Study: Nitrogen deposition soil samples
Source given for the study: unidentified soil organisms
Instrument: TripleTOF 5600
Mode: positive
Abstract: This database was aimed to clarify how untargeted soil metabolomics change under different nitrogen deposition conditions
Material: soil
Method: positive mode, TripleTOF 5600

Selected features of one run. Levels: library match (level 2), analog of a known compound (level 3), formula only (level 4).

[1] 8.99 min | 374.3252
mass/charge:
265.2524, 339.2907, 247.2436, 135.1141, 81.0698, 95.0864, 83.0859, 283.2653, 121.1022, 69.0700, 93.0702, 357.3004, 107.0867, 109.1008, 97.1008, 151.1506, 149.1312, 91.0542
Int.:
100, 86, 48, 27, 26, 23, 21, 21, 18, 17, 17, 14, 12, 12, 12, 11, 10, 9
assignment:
C18H33O+, C21H39O3+ (loss of H2O + NH3), C18H31+, -, C6H9+, C7H11+, C6H11+, -, C9H13+, -, C7H9+, -, C8H11+, C8H13+, C7H13+, -, C11H17+, C7H7+
Assignment: C21H40O4, [M+NH4]+: MG 18:1 or an isomer (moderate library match).

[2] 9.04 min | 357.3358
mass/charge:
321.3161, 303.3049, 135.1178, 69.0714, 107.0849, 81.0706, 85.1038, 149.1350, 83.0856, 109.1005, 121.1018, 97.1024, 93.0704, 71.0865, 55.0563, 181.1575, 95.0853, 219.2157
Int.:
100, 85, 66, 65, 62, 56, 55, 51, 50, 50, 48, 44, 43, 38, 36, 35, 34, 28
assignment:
C22H41O+ (loss of 2 H2O), C22H39+ (loss of 3 H2O), C10H15+, C5H9+, C8H11+, C6H9+, -, -, C6H11+, C8H13+, C9H13+, C7H13+, C7H9+, C5H11+, -, C12H21O+, C7H11+, -
Assignment: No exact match. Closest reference: 16-hydroxypalmitic acid, O=C(O)CCCCCCCCCCCCCCCO ([M+H]+ 273.2424), shifted by +84.0939 (+C6H12). So [M+H]+ of C22H44O3. Most simply C6H12 more (longer chain), position undetermined. The formula is firmer than the structure.

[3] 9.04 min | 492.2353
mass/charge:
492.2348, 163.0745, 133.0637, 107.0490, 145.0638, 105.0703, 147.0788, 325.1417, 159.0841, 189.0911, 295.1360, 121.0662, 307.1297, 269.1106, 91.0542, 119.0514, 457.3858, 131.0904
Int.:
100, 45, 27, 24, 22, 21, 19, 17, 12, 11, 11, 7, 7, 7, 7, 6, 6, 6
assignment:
C29H34NO6+ precursor, C10H11O2+, C9H9O+, C7H7O+, C10H9O+, C8H9+, -, C20H21O4+, -, C12H13O2+, -, C8H9O+, -, -, C7H7+, -, -, -
Assignment: Ion formula C29H34NO6+; adduct and structure open. (p = 0.99)

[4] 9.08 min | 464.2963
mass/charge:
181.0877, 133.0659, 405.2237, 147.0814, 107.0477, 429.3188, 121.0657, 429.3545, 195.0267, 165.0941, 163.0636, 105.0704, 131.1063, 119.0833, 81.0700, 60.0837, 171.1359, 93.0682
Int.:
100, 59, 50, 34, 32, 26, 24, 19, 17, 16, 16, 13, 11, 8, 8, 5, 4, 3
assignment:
C10H13O3+, C9H9O+, C23H33O6+ (loss of C3H9N), C10H11O+, C7H7O+, -, C8H9O+, -, -, -, -, C8H9+, C7H15O2+, -, C6H9+, -, -, -
Assignment: Ion formula C26H42NO6+; adduct and structure open. (p = 0.95)

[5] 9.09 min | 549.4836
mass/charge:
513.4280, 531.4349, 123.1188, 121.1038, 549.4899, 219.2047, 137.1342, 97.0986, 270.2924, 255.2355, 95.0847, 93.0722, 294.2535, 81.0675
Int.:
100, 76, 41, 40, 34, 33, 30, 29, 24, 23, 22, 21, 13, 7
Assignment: Unassigned.

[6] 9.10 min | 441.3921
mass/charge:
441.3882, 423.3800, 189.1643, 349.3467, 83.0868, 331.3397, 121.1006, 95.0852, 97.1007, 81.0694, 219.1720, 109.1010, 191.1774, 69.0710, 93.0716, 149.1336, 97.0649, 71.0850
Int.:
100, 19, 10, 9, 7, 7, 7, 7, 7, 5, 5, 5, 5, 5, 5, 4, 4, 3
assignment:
-, C27H51O3+ (loss of H2O), -, C24H45O+ (loss of C3H8O3), C6H11+, -, C9H13+, C7H11+, C7H13+, C6H9+, -, C8H13+, -, C5H9+, -, C11H17+, C6H9O+, C5H11+
Assignment: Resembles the [M+H]+ spectrum of MG 18:1 (m/z 357.2999); the precursor differs by +C6H12. Likely C27H52O4, observed as [M+H]+. Treat the relationship as a lead only.

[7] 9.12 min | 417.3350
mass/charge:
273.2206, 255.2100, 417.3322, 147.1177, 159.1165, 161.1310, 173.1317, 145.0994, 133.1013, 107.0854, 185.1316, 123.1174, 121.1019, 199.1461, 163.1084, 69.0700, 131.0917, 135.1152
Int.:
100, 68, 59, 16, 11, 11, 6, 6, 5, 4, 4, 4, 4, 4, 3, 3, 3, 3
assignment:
C19H29O+, C19H27+, C27H45O3+ precursor, C11H15+, C12H15+, -, C13H17+, -, C10H13+, -, -, -, C9H13+, -, -, C5H9+, -, -
Assignment: C27H44O3, seen as [M+H]+. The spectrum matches Tigogenin, CC1CCC2(OC1)OC1CC3C4CCC5CC(O)CCC5(C)C4CCC3(C)C1C2C (MSI level 2).

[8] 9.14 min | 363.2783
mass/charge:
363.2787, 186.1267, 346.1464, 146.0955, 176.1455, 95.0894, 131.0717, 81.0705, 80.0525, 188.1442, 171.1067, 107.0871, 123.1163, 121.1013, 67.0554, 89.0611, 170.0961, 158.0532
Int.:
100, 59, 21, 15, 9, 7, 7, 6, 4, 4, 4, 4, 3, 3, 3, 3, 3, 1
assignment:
C25H35N2+ precursor, C13H16N+, -, C10H12N+, -, -, -, C6H9+, -, C13H18N+, -, C8H11+, C9H15+, C9H13+, C5H7+, -, C12H12N+, -
Assignment: C25H35N2+; most likely C25H34N2 as [M+H]+. No structure assigned. (p = 0.93).
Possible structures for C25H34N2 [M+H]+ (probability): Bis(2,6-diisopropylphenyl)carbodiimide, CC(C)c1cccc(C(C)C)c1N=C=Nc1c(C(C)C)cccc1C(C)C, p=19% | other, p=81%

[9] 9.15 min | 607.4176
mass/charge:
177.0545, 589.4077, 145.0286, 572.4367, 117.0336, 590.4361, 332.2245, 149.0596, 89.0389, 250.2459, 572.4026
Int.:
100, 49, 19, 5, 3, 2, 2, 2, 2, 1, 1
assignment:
C10H9O3+, C35H57O7+ (loss of H2O), C9H5O2+, -, -, -, -, -, -, -, -
Assignment: C35H59O8+; most likely C35H58O8 as [M+H]+. No structure assigned. (p = 1.00).
Possible structures for C35H58O8 [M+H]+ (probability): COc1cc(C=CC(=O)OCC(O)COC(=O)CCCCCCCCCCCCCCCCCCCCCO)ccc1O (in silico), p=13% | COc1cc(C=CC(=O)OCCCCCCCCCCCCCCCCCCCCCC(=O)OCC(O)CO)ccc1O (in silico), p=9% | other, p=78%

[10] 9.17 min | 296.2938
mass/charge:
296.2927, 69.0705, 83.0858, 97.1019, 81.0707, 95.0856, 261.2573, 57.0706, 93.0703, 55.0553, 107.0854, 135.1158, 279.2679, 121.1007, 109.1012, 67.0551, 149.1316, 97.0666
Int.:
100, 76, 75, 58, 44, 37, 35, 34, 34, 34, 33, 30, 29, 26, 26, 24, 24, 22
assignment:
C19H38NO+ precursor, C5H9+, C6H11+, C7H13+, C6H9+, C7H11+, C19H33+ (loss of H2O + NH3), C4H9+, C7H9+, C4H7+, C8H11+, C10H15+, C19H35O+ (loss of NH3), C9H13+, C8H13+, C5H7+, C11H17+, -
Assignment: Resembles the [M+H]+ spectrum of FA 18:1 amide (m/z 282.2791); the precursor differs by +CH2. That gives C19H37NO ([M+H]+). Suggests one more CH2 (methylated form or homolog). The link is tentative.

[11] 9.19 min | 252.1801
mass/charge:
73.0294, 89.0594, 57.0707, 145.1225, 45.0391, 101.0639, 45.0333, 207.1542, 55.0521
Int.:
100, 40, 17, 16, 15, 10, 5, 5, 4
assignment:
C3H5O2+, C4H9O2+, C4H9+, C8H17O2+, -, -, C2H5O+, -, -
Assignment: C11H26NO5+; most likely C11H22O5 as [M+NH4]+. No structure assigned. Class: Carboxylic acids and derivatives. (p = 0.95).
Possible structures for C11H22O5 [M+NH4]+ (probability): 2-[2-(2-butoxyethoxy)ethoxy]ethyl formate, CCCCOCCOCCOCCOC=O, p=62% | other, p=38%

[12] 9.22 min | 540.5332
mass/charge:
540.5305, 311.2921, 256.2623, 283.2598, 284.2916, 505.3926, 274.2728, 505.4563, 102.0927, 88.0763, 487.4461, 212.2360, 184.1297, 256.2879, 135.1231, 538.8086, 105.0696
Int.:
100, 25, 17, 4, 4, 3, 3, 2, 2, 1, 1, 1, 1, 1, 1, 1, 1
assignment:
C34H70NO3+ precursor, C20H39O2+, C16H34NO+, -, -, -, C16H36NO2+, -, C5H12NO+, C4H10NO+, -, -, -, -, -, -, -
Assignment: Ion formula C34H70NO3+; adduct and structure open. (p = 0.99)
